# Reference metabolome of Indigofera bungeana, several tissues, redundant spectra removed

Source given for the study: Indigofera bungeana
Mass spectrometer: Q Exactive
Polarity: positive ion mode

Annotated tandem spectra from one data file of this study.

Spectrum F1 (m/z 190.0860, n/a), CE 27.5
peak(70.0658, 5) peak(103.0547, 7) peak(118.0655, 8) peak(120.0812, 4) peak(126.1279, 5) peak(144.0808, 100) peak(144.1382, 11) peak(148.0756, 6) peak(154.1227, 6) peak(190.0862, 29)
Likely formula C11H11NO2 ([M+H]+, ion C11H12NO2+).
Structure candidates for C11H11NO2 [M+H]+, most likely first: 0.16 2-(ethynylamino)-3-phenylpropanoic acid, C#CNC(Cc1ccccc1)C(=O)O; 0.07 Indole-3-propionic acid, O=C(O)CCc1c[nH]c2ccccc12; 0.77 other
Peak formulas, by exact mass: 190.0862: precursor; 148.0756: C9H10NO+ (C2H2O lost); 144.0808: C10H10N+ (CH2O2 lost); 120.0812: C8H10N+ (C3H2O2 lost); 118.0655: C8H8N+ (C3H4O2 lost); 103.0547: C8H7+ (C3H5NO2 lost); 70.0658: C4H8N+ (C7H4O2 lost)

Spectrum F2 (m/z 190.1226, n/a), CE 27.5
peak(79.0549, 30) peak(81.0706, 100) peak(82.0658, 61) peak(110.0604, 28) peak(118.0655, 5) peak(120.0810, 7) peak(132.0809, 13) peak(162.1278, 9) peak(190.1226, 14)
Likely formula C12H15NO ([M+H]+, ion C12H16NO+).
Peak formulas, by exact mass: 190.1226: precursor; 162.1278: C11H16N+ (CO lost); 132.0809: C9H10N+ (C3H6O lost); 120.0810: C8H10N+ (C4H6O lost); 118.0655: C8H8N+ (C4H8O lost); 110.0604: C6H8NO+ (C6H8 lost); 82.0658: C5H8N+ (C7H8O lost); 81.0706: C6H9+ (C6H7NO lost); 79.0549: C6H7+ (C6H9NO lost)

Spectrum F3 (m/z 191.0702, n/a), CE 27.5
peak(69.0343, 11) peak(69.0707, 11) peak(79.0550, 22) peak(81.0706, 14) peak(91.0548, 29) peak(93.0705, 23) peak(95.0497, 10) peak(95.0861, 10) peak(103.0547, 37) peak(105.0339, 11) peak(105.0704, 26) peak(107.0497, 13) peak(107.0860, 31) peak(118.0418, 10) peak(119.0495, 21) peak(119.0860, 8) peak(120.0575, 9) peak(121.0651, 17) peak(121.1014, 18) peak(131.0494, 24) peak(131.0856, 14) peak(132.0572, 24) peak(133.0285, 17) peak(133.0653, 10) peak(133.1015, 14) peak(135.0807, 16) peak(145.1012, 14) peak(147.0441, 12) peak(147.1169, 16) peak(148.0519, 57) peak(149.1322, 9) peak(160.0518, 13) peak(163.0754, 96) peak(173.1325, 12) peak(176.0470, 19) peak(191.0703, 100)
Ion formula C11H11O3+; adduct and structure open.
Peak formulas, by exact mass: 191.0703: precursor; 176.0470: C10H8O3+•; 163.0754: C10H11O2+ (CO lost); 160.0518: C10H8O2+•; 148.0519: C9H8O2+•; 147.0441: C9H7O2+ (C2H4O lost); 135.0807: C9H11O+ (C2O2 lost); 133.0653: C9H9O+ (C2H2O2 lost); 133.0285: C8H5O2+ (C3H6O lost); 132.0572: C9H8O+•; 131.0494: C9H7O+ (C2H4O2 lost); 121.0651: C8H9O+ (C3H2O2 lost); 119.0860: C9H11+ (C2O3 lost); 119.0495: C8H7O+ (C3H4O2 lost); 118.0418: C8H6O+•; 107.0860: C8H11+ (C3O3 lost); 107.0497: C7H7O+ (C4H4O2 lost); 105.0704: C8H9+ (C3H2O3 lost); 105.0339: C7H5O+ (C4H6O2 lost); 103.0547: C8H7+ (C3H4O3 lost); 95.0497: C6H7O+ (C5H4O2 lost); 93.0705: C7H9+ (C4H2O3 lost); 91.0548: C7H7+ (C4H4O3 lost); 79.0550: C6H7+ (C5H4O3 lost); 69.0343: C4H5O+ (C7H6O2 lost)

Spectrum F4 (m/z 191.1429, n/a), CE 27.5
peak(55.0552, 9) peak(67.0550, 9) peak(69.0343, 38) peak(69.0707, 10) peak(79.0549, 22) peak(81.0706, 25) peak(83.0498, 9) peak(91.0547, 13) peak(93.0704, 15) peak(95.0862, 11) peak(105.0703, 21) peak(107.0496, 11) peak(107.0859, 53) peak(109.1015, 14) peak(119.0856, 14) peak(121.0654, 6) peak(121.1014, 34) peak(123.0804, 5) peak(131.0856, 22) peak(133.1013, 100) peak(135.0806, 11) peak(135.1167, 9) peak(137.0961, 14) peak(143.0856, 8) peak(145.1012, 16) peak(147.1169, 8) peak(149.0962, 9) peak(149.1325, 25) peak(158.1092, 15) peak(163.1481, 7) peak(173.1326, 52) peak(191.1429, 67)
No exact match. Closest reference: Dihydrojasmonic Acid, CCCCCC1C(=O)CCC1CC(=O)O ([M+H-2H2O]+ 177.1274), shifted by +14.0157 (+CH2). (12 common, 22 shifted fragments) Ion formula C13H19O+. Likely change: one more CH2 (methylated form or homolog). Treat the relationship as a lead only.
Peak formulas, by exact mass: 191.1429: precursor; 173.1326: C13H17+ (H2O lost); 163.1481: C12H19+ (CO lost); 158.1092: C12H14+•; 149.1325: C11H17+ (C2H2O lost); 149.0962: C10H13O+ (C3H6 lost); 147.1169: C11H15+ (C2H4O lost); 145.1012: C11H13+ (C2H6O lost); 143.0856: C11H11+ (C2H8O lost); 137.0961: C9H13O+ (C4H6 lost); 135.1167: C10H15+ (C3H4O lost); 135.0806: C9H11O+ (C4H8 lost); 133.1013: C10H13+ (C3H6O lost); 131.0856: C10H11+ (C3H8O lost); 123.0804: C8H11O+ (C5H8 lost); 121.1014: C9H13+ (C4H6O lost); 121.0654: C8H9O+ (C5H10 lost); 119.0856: C9H11+ (C4H8O lost); 109.1015: C8H13+ (C5H6O lost); 107.0859: C8H11+ (C5H8O lost); 107.0496: C7H7O+ (C6H12 lost); 105.0703: C8H9+ (C5H10O lost); 95.0862: C7H11+ (C6H8O lost); 93.0704: C7H9+ (C6H10O lost); 91.0547: C7H7+ (C6H12O lost); 83.0498: C5H7O+ (C8H12 lost); 81.0706: C6H9+ (C7H10O lost); 79.0549: C6H7+ (C7H12O lost); 69.0707: C5H9+ (C8H10O lost); 69.0343: C4H5O+ (C9H14 lost); 67.0550: C5H7+ (C8H12O lost); 55.0552: C4H7+ (C9H12O lost)

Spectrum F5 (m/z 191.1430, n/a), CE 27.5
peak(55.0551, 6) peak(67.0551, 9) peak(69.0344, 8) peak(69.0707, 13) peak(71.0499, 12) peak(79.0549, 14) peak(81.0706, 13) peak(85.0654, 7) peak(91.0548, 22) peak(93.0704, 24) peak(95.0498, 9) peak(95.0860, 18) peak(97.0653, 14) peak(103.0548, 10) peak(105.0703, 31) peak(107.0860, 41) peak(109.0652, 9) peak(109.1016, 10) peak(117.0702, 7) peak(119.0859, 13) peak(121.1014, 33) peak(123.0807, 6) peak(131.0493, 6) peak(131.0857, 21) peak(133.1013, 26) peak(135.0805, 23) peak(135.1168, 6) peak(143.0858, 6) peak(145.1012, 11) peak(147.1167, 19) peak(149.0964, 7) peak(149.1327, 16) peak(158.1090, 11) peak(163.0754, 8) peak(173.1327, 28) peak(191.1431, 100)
Ion formula C13H19O+; adduct and structure open.
Peak formulas, by exact mass: 191.1431: precursor; 173.1327: C13H17+ (H2O lost); 158.1090: C12H14+•; 149.1327: C11H17+ (C2H2O lost); 149.0964: C10H13O+ (C3H6 lost); 147.1167: C11H15+ (C2H4O lost); 145.1012: C11H13+ (C2H6O lost); 143.0858: C11H11+ (C2H8O lost); 135.1168: C10H15+ (C3H4O lost); 135.0805: C9H11O+ (C4H8 lost); 133.1013: C10H13+ (C3H6O lost); 131.0857: C10H11+ (C3H8O lost); 123.0807: C8H11O+ (C5H8 lost); 121.1014: C9H13+ (C4H6O lost); 119.0859: C9H11+ (C4H8O lost); 117.0702: C9H9+ (C4H10O lost); 109.1016: C8H13+ (C5H6O lost); 109.0652: C7H9O+ (C6H10 lost); 107.0860: C8H11+ (C5H8O lost); 105.0703: C8H9+ (C5H10O lost); 103.0548: C8H7+ (C5H12O lost); 97.0653: C6H9O+ (C7H10 lost); 95.0860: C7H11+ (C6H8O lost); 95.0498: C6H7O+ (C7H12 lost); 93.0704: C7H9+ (C6H10O lost); 91.0548: C7H7+ (C6H12O lost); 85.0654: C5H9O+ (C8H10 lost); 81.0706: C6H9+ (C7H10O lost); 79.0549: C6H7+ (C7H12O lost); 71.0499: C4H7O+ (C9H12 lost); 69.0707: C5H9+ (C8H10O lost); 69.0344: C4H5O+ (C9H14 lost); 67.0551: C5H7+ (C8H12O lost); 55.0551: C4H7+ (C9H12O lost)
